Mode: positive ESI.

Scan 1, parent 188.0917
82.0658 : 68 <C5H8N+>, 83.0497 : 244 <C5H7O+>, 84.0450 : 999 <C4H6NO+>, 85.0290 : 228 <C4H5O2+>, 86.0606 : 77 <C4H8NO+>, 87.0446 : 50 <C4H7O2+>, 96.0449 : 37, 97.0289 : 25, 98.0605 : 43 <C5H8NO+ (C3H6O3 lost)>, 100.0761 : 38, 110.0604 : 141 <C6H8NO+ (C2H6O3 lost)>, 111.0444 : 329 <C6H7O2+ (C2H7NO2 lost)>, 111.0807 : 27, 114.0553 : 54 <C5H8NO2+ (C3H6O2 lost)>, 125.0961 : 23, 126.0552 : 381 <C6H8NO2+ (C2H6O2 lost)>, 128.0708 : 529 <C6H10NO2+ (C2H4O2 lost)>, 129.0548 : 69 <C6H9O3+ (C2H5NO lost)>, 130.0863 : 20, 140.0702 : 21, 146.0812 : 131 <C6H12NO3+ (C2H2O lost)>, 152.0706 : 49 <C8H10NO2+ (2 H2O lost)>, 153.0911 : 21, 156.0651 : 29, 170.0811 : 218 <C8H12NO3+ (H2O lost)>, 188.0922 : 278 <precursor>
The ion is C8H14NO4+. Likely class: Organooxygen compounds. Elutes at 1.0 min.

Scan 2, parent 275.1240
80.9485 : 104, 82.9456 : 24, 96.9223 : 14, 98.9196 : 15, 112.0397 : 26 <C5H6NO2+>, 138.0550 : 13 <C7H8NO2+>, 140.0705 : 14 <C7H10NO2+>, 152.0583 : 18 <C7H8N2O2+•>, 153.0658 : 12 <C7H9N2O2+>, 154.0499 : 13 <C7H8NO3+>, 156.9544 : 23, 165.0662 : 8 <C8H9N2O2+>, 167.0816 : 51 <C8H11N2O2+>, 168.0655 : 12 <C8H10NO3+>, 179.0816 : 13 <C9H11N2O2+ (C2H8O4 lost)>, 197.0559 : 28 <C8H9N2O4+ (C3H10O2 lost)>, 200.0793 : 25 <C8H12N2O4+•>, 201.0872 : 12 <C8H13N2O4+ (C3H6O2 lost)>, 211.0713 : 88 <C9H11N2O4+ (C2H8O2 lost)>, 212.0787 : 20, 213.0870 : 19 <C9H13N2O4+ (C2H6O2 lost)>, 215.1031 : 9 <C9H15N2O4+ (C2H4O2 lost)>, 217.0685 : 16, 227.1026 : 40 <C10H15N2O4+ (CH4O2 lost)>, 229.0820 : 26 <C9H13N2O5+ (C2H6O lost)>, 239.1024 : 39, 260.1003 : 120 <C10H16N2O6+•>, 275.1240 : 999 <precursor>
C11H19N2O6+; most likely C11H18N2O6 as [M+H]+. No structure assigned. Likely class: Carboxylic acids and derivatives. Elutes at 0.7 min.

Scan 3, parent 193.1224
84.0577 : 37, 91.0548 : 34, 93.0703 : 22, 99.0446 : 54 <C5H7O2+ (C7H10 lost)>, 103.0395 : 113, 105.0704 : 33, 107.0861 : 39, 109.0652 : 26, 109.1019 : 22, 113.0602 : 52 <C6H9O2+ (C6H8 lost)>, 117.0548 : 21, 119.0854 : 40 <C9H11+ (C3H6O2 lost)>, 131.0705 : 695, 133.0652 : 24, 133.1011 : 51, 135.0806 : 999, 136.0884 : 58, 146.0604 : 118, 147.0475 : 42, 147.0805 : 65 <C10H11O+ (C2H6O lost)>, 147.1171 : 38, 151.0751 : 31, 151.1118 : 40 <C10H15O+ (C2H2O lost)>, 161.0459 : 37, 161.1001 : 21, 175.0736 : 22, 175.1115 : 52 <C12H15O+ (H2O lost)>, 193.1219 : 762 <precursor>
The ion is C12H17O2+. Elutes at 0.9 min.

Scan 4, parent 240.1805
81.0342 : 40, 85.0289 : 30, 87.0447 : 55 <C4H7O2+>, 89.0603 : 573 <C4H9O2+>, 90.0635 : 39, 97.0287 : 26, 99.0445 : 87 <C5H7O2+>, 107.0706 : 53 <C4H11O3+>, 109.0287 : 24, 111.0441 : 23, 113.0601 : 43 <C6H9O2+>, 123.0811 : 21, 124.0841 : 33, 127.0392 : 69, 133.0861 : 308, 134.0892 : 26, 141.0546 : 44, 151.0967 : 56 <C6H15O4+ (C4H11NO lost)>, 152.1072 : 28, 155.0706 : 28, 159.0651 : 58, 173.0809 : 51, 177.1121 : 74 <C8H17O4+ (C2H9NO lost)>, 182.1541 : 22, 195.0648 : 32, 195.1228 : 999 <C8H19O5+ (C2H7N lost)>, 222.0748 : 27, 222.1478 : 41
C10H26NO5+; most likely C10H22O5 as [M+NH4]+. No structure assigned. Likely class: Organooxygen compounds. Elutes at 1.2 min.
Ranked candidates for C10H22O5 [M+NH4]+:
3,6,9,12-Tetraoxatetradecan-1-ol, CCOCCOCCOCCOCCO 0.43
other 0.57

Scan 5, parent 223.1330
85.0290 : 65 <C4H5O2+>, 93.0705 : 23, 95.0861 : 23, 99.0446 : 21, 101.0602 : 412 <C5H9O2+>, 107.0859 : 30, 109.0653 : 20, 111.0445 : 34, 119.0857 : 22, 121.1013 : 36, 123.0807 : 999, 131.0163 : 610, 135.0809 : 22, 141.0545 : 24, 145.1010 : 26, 149.0267 : 66, 149.0963 : 57 <C10H13O+ (C3H6O2 lost)>, 159.1171 : 28, 163.0745 : 21, 163.1120 : 63 <C11H15O+ (C2H4O2 lost)>, 164.9204 : 43, 165.0909 : 41 <C10H13O2+ (C3H6O lost)>, 177.0900 : 28, 177.1273 : 31, 205.0530 : 103, 205.1215 : 77, 223.1335 : 134 <precursor>
C13H19O3+; most likely C13H18O3 as [M+H]+. No structure assigned. Elutes at 0.9 min.

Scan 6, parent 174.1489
83.0497 : 21, 115.0756 : 999 <C6H11O2+ (C3H9N lost)>, 174.1488 : 714 <precursor>
The ion is C9H20NO2+. Elutes at 1.0 min.
Ranked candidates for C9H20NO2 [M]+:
[(2R)-2-hydroxy-4-oxohexyl]-trimethylazanium, CCC(=O)CC(O)C[N+](C)(C)C 0.17
Butyrylcholine, CCCC(=O)OCC[N+](C)(C)C 0.05
other 0.78

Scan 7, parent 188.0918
82.0658 : 55 <C5H8N+>, 83.0498 : 238 <C5H7O+>, 83.0861 : 21, 84.0450 : 999 <C4H6NO+>, 84.0815 : 23, 85.0290 : 430 <C4H5O2+>, 86.0607 : 81 <C4H8NO+>, 87.0446 : 50 <C4H7O2+>, 96.0446 : 39, 98.0607 : 40 <C5H8NO+ (C3H6O3 lost)>, 100.0761 : 33, 110.0605 : 133 <C6H8NO+ (C2H6O3 lost)>, 111.0445 : 367 <C6H7O2+ (C2H7NO2 lost)>, 111.0806 : 38, 114.0553 : 37, 125.0962 : 39, 126.0552 : 350 <C6H8NO2+ (C2H6O2 lost)>, 128.0708 : 469 <C6H10NO2+ (C2H4O2 lost)>, 129.0549 : 128 <C6H9O3+ (C2H5NO lost)>, 130.0866 : 43 <C6H12NO2+ (C2H2O2 lost)>, 146.0813 : 119 <C6H12NO3+ (C2H2O lost)>, 152.0705 : 67 <C8H10NO2+ (2 H2O lost)>, 153.0914 : 35, 170.0812 : 179 <C8H12NO3+ (H2O lost)>, 188.0915 : 271 <precursor>
The ion is C8H14NO4+. Likely class: Organooxygen compounds. Elutes at 0.9 min.

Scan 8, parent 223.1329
85.0290 : 32, 101.0602 : 431 <C5H9O2+>, 107.0858 : 23, 121.1014 : 23, 123.0807 : 999, 131.0163 : 193, 149.0254 : 26, 149.0962 : 40, 163.1117 : 37, 165.0910 : 47 <C10H13O2+ (C3H6O lost)>, 177.0910 : 24, 177.1270 : 20, 205.0527 : 29, 205.0973 : 37, 205.1225 : 67 <C13H17O2+ (H2O lost)>, 223.1335 : 134 <precursor>
The ion is C13H19O3+. Elutes at 1.0 min.

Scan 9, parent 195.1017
89.0603 : 999, 107.0707 : 54 <C4H11O3+ (C7H4 lost)>, 107.0859 : 22, 123.0807 : 40, 133.0861 : 260, 135.0806 : 120, 137.0962 : 47, 149.0961 : 29, 151.0965 : 46, 195.1016 : 204 <precursor>
The ion is C11H15O3+. Elutes at 1.2 min.

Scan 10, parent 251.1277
95.0497 : 77 <C6H7O+>, 95.0861 : 41 <C7H11+>, 101.0601 : 255 <C5H9O2+>, 107.0860 : 40 <C8H11+>, 109.0651 : 38 <C7H9O+>, 111.0443 : 54 <C6H7O2+>, 119.0857 : 37 <C9H11+>, 121.1014 : 50, 122.0729 : 42, 123.0807 : 474, 129.0547 : 49 <C6H9O3+>, 133.1017 : 40, 135.0805 : 48, 145.1013 : 55, 147.0807 : 39 <C10H11O+>, 149.0963 : 50 <C10H13O+>, 163.1120 : 50 <C11H15O+ (C3H4O3 lost)>, 167.1064 : 39 <C10H15O2+ (C4H4O2 lost)>, 173.1322 : 43 <C13H17+ (CH2O4 lost)>, 191.1051 : 63, 193.0855 : 88, 193.1229 : 40 <C12H17O2+ (C2H2O2 lost)>, 205.1229 : 62 <C13H17O2+ (CH2O2 lost)>, 233.0924 : 44, 233.1181 : 53 <C14H17O3+ (H2O lost)>, 233.1306 : 50, 233.1544 : 53, 251.1296 : 999 <precursor>
The ion is C14H19O4+. Elutes at 1.3 min.
Ranked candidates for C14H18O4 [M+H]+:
6-(2-ethylphenoxy)-6-oxohexanoic acid, CCc1ccccc1OC(=O)CCCCC(=O)O 0.18
other 0.82

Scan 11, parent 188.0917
75.0446 : 27, 82.0658 : 68 <C5H8N+>, 83.0498 : 189 <C5H7O+>, 84.0450 : 999 <C4H6NO+>, 85.0290 : 192 <C4H5O2+>, 86.0606 : 96 <C4H8NO+>, 87.0446 : 56 <C4H7O2+>, 96.0448 : 46 <C5H6NO+ (C3H8O3 lost)>, 97.0289 : 38, 98.0605 : 52 <C5H8NO+ (C3H6O3 lost)>, 99.0445 : 28, 100.0762 : 46 <C5H10NO+ (C3H4O3 lost)>, 110.0605 : 137 <C6H8NO+ (C2H6O3 lost)>, 111.0445 : 315 <C6H7O2+ (C2H7NO2 lost)>, 111.0807 : 40, 114.0553 : 76 <C5H8NO2+ (C3H6O2 lost)>, 125.0962 : 38, 126.0552 : 374 <C6H8NO2+ (C2H6O2 lost)>, 128.0708 : 571 <C6H10NO2+ (C2H4O2 lost)>, 129.0548 : 80 <C6H9O3+ (C2H5NO lost)>, 130.0865 : 31, 140.0707 : 56 <C7H10NO2+ (CH4O2 lost)>, 146.0812 : 147 <C6H12NO3+ (C2H2O lost)>, 152.0704 : 39, 153.0907 : 34, 156.0657 : 62 <C7H10NO3+ (CH4O lost)>, 170.0813 : 216 <C8H12NO3+ (H2O lost)>, 188.0921 : 290 <precursor>
The ion is C8H14NO4+. Likely class: Organooxygen compounds. Elutes at 1.1 min.

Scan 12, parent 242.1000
84.0811 : 16 <C5H10N+>, 87.0442 : 18 <C4H7O2+>, 91.0547 : 31 <C7H7+>, 94.0656 : 16 <C6H8N+>, 95.0497 : 14 <C6H7O+>, 97.0287 : 20 <C5H5O2+>, 105.0701 : 21 <C8H9+>, 108.0809 : 24 <C7H10N+>, 111.0442 : 20 <C6H7O2+>, 123.0805 : 22, 124.0837 : 15, 126.0661 : 18, 133.1010 : 28, 136.0756 : 16 <C8H10NO+>, 146.0966 : 15, 147.0803 : 27, 181.0491 : 18, 182.1178 : 29, 192.0628 : 22, 194.1178 : 56, 201.0734 : 211 <C7H14NaO5+ (C2H3N lost)>, 206.1169 : 38, 207.1010 : 16, 210.0738 : 29 <C8H13NNaO4+ (CH4O lost)>, 224.0909 : 27 <C9H15NNaO4+ (H2O lost)>, 224.1083 : 34, 224.1272 : 40, 242.0998 : 999 <precursor>
C9H17NNaO5+; most likely C9H17NO5 as [M+Na]+. No structure assigned. Likely class: Organooxygen compounds. Another ion of the same compound would help confirm this. Elutes at 0.9 min.

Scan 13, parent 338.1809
75.0448 : 28, 82.0658 : 43 <C5H8N+>, 83.0499 : 30, 84.0450 : 62 <C4H6NO+>, 85.0290 : 28, 86.0607 : 33, 87.0447 : 75 <C4H7O2+>, 88.0765 : 59 <C4H10NO+>, 98.0605 : 93 <C5H8NO+>, 100.0760 : 55 <C5H10NO+>, 100.1126 : 126 <C6H14N+>, 102.0556 : 24, 110.0604 : 37, 111.0444 : 27, 112.0757 : 25, 114.0916 : 24, 116.0708 : 29, 118.0866 : 116 <C5H12NO2+>, 124.0760 : 25, 128.0709 : 72 <C6H10NO2+>, 130.0862 : 24, 142.0865 : 97 <C7H12NO2+>, 146.0811 : 140 <C6H12NO3+>, 160.0968 : 999 <C7H14NO3+>, 163.0611 : 98 <C6H11O5+>, 306.1545 : 136, 320.1166 : 30, 321.1086 : 29
C14H28NO8+; most likely C14H27NO8 as [M+H]+. No structure assigned. Likely class: Organooxygen compounds. Elutes at 1.3 min.

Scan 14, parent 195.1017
89.0603 : 999, 107.0707 : 55 <C4H11O3+ (C7H4 lost)>, 122.0730 : 21, 123.0807 : 41, 133.0861 : 266, 135.0806 : 132, 137.0961 : 48, 149.0962 : 41 <C10H13O+ (CH2O2 lost)>, 151.0966 : 44, 195.1016 : 302 <precursor>
The ion is C11H15O3+. Elutes at 1.1 min.

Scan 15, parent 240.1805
81.0341 : 32, 85.0290 : 38, 87.0446 : 60 <C4H7O2+>, 89.0603 : 544 <C4H9O2+>, 90.0637 : 35, 97.0290 : 25, 99.0445 : 70 <C5H7O2+>, 107.0706 : 47 <C4H11O3+>, 109.0290 : 25, 111.0443 : 31, 113.0599 : 28, 123.0805 : 27, 124.0839 : 36, 127.0390 : 58, 133.0860 : 329, 141.0547 : 41, 151.0966 : 60 <C6H15O4+ (C4H11NO lost)>, 152.1077 : 22, 155.0703 : 20, 159.0651 : 59, 173.0810 : 47, 177.1126 : 57 <C8H17O4+ (C2H9NO lost)>, 180.1379 : 26, 195.0652 : 35, 195.1228 : 999 <C8H19O5+ (C2H7N lost)>, 222.1480 : 36
C10H26NO5+; most likely C10H22O5 as [M+NH4]+. No structure assigned. Likely class: Organooxygen compounds. Elutes at 1.1 min.
Ranked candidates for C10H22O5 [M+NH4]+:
3,6,9,12-Tetraoxatetradecan-1-ol, CCOCCOCCOCCOCCO 0.43
other 0.57

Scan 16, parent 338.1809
82.0657 : 50 <C5H8N+>, 83.0497 : 32, 84.0451 : 55 <C4H6NO+>, 84.0814 : 32, 85.0290 : 31, 86.0607 : 35, 86.0972 : 26, 87.0447 : 52 <C4H7O2+>, 88.0762 : 95 <C4H10NO+>, 98.0606 : 98 <C5H8NO+>, 100.0761 : 52 <C5H10NO+>, 102.0556 : 33, 110.0609 : 28, 111.0442 : 27, 114.0915 : 47 <C6H12NO+>, 116.0709 : 31, 118.0866 : 104 <C5H12NO2+>, 128.0706 : 51 <C6H10NO2+>, 130.0866 : 40 <C6H12NO2+>, 142.0864 : 97 <C7H12NO2+>, 144.1018 : 27, 146.0813 : 44 <C6H12NO3+>, 160.0969 : 999 <C7H14NO3+>, 163.0614 : 34, 174.1128 : 78 <C8H16NO3+>, 306.1546 : 123, 320.1698 : 48, 338.1851 : 271 <precursor>
C14H28NO8+; most likely C14H27NO8 as [M+H]+. No structure assigned. Likely class: Organooxygen compounds. Elutes at 0.9 min.

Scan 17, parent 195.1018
79.0549 : 14, 85.0291 : 26 <C4H5O2+>, 89.0603 : 538, 93.0703 : 23 <C7H9+>, 95.0862 : 13, 107.0709 : 24 <C4H11O3+ (C7H4 lost)>, 107.0858 : 39 <C8H11+ (C3H4O3 lost)>, 109.0651 : 13, 111.0808 : 15, 121.0650 : 12, 121.1014 : 32, 122.0728 : 90 <C8H10O+•>, 123.0807 : 58, 131.0854 : 12, 133.0860 : 137, 135.0806 : 244, 135.1167 : 23, 137.0597 : 13, 137.0962 : 90, 149.0962 : 153 <C10H13O+ (CH2O2 lost)>, 149.1326 : 15, 151.0964 : 25, 153.0912 : 40 <C9H13O2+ (C2H2O lost)>, 159.1162 : 14, 177.0897 : 27, 177.1028 : 11, 177.1254 : 21, 195.1014 : 999 <precursor>
C11H15O3+; most likely C11H14O3 as [M+H]+. No structure assigned. Elutes at 0.9 min.

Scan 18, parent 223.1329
83.0499 : 42 <C5H7O+>, 85.0290 : 68 <C4H5O2+>, 93.0702 : 53 <C7H9+>, 95.0860 : 50 <C7H11+>, 99.0446 : 43 <C5H7O2+>, 101.0602 : 387 <C5H9O2+>, 107.0860 : 72 <C8H11+>, 109.0650 : 44 <C7H9O+>, 111.0441 : 44 <C6H7O2+>, 114.0554 : 54, 119.0858 : 48 <C9H11+>, 120.0811 : 58, 121.1015 : 88, 123.0807 : 999, 135.0805 : 62, 135.1171 : 52 <C10H15+ (C3H4O3 lost)>, 145.1012 : 52, 149.0238 : 41, 149.0963 : 162 <C10H13O+ (C3H6O2 lost)>, 159.1170 : 61 <C12H15+ (CH2O2 + H2O lost)>, 163.0877 : 51, 163.1118 : 146 <C11H15O+ (C2H4O2 lost)>, 164.0707 : 78, 165.0913 : 91 <C10H13O2+ (C3H6O lost)>, 177.1271 : 96 <C12H17O+ (CH2O2 lost)>, 205.0976 : 108, 205.1226 : 150 <C13H17O2+ (H2O lost)>, 223.1333 : 255 <precursor>
The ion is C13H19O3+. Elutes at 1.3 min.

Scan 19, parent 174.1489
83.0498 : 21, 97.0289 : 25, 114.0554 : 31, 115.0756 : 999 <C6H11O2+ (C3H9N lost)>, 146.0601 : 28, 174.1489 : 665 <precursor>
The ion is C9H20NO2+. Elutes at 0.9 min.
Ranked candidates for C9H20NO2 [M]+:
[(2R)-2-hydroxy-4-oxohexyl]-trimethylazanium, CCC(=O)CC(O)C[N+](C)(C)C 0.17
Butyrylcholine, CCCC(=O)OCC[N+](C)(C)C 0.05
other 0.78

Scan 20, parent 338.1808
82.0657 : 39, 83.0497 : 34, 84.0450 : 76 <C4H6NO+>, 84.0815 : 29, 85.0292 : 32, 86.0606 : 36, 87.0446 : 63 <C4H7O2+>, 88.0763 : 72 <C4H10NO+>, 98.0605 : 107 <C5H8NO+>, 100.0762 : 47 <C5H10NO+>, 100.1124 : 41 <C6H14N+>, 102.0554 : 43 <C4H8NO2+>, 110.0605 : 32, 111.0445 : 21, 114.0916 : 44 <C6H12NO+>, 116.0709 : 22, 118.0865 : 110 <C5H12NO2+>, 128.0709 : 68 <C6H10NO2+>, 130.0864 : 31, 142.0864 : 103 <C7H12NO2+>, 144.1014 : 30, 146.0810 : 72 <C6H12NO3+>, 160.0969 : 999 <C7H14NO3+>, 163.0620 : 60, 174.1126 : 52 <C8H16NO3+>, 306.1543 : 152, 320.1204 : 22, 320.1669 : 34
C14H28NO8+; most likely C14H27NO8 as [M+H]+. No structure assigned. Likely class: Organooxygen compounds. Elutes at 1.0 min.

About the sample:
Source given for the study: environmental samples
MS platform: Q Exactive
Material: seawater dissolved organic matter
Method: positive mode
Extract: PPL solid-phase extraction
Data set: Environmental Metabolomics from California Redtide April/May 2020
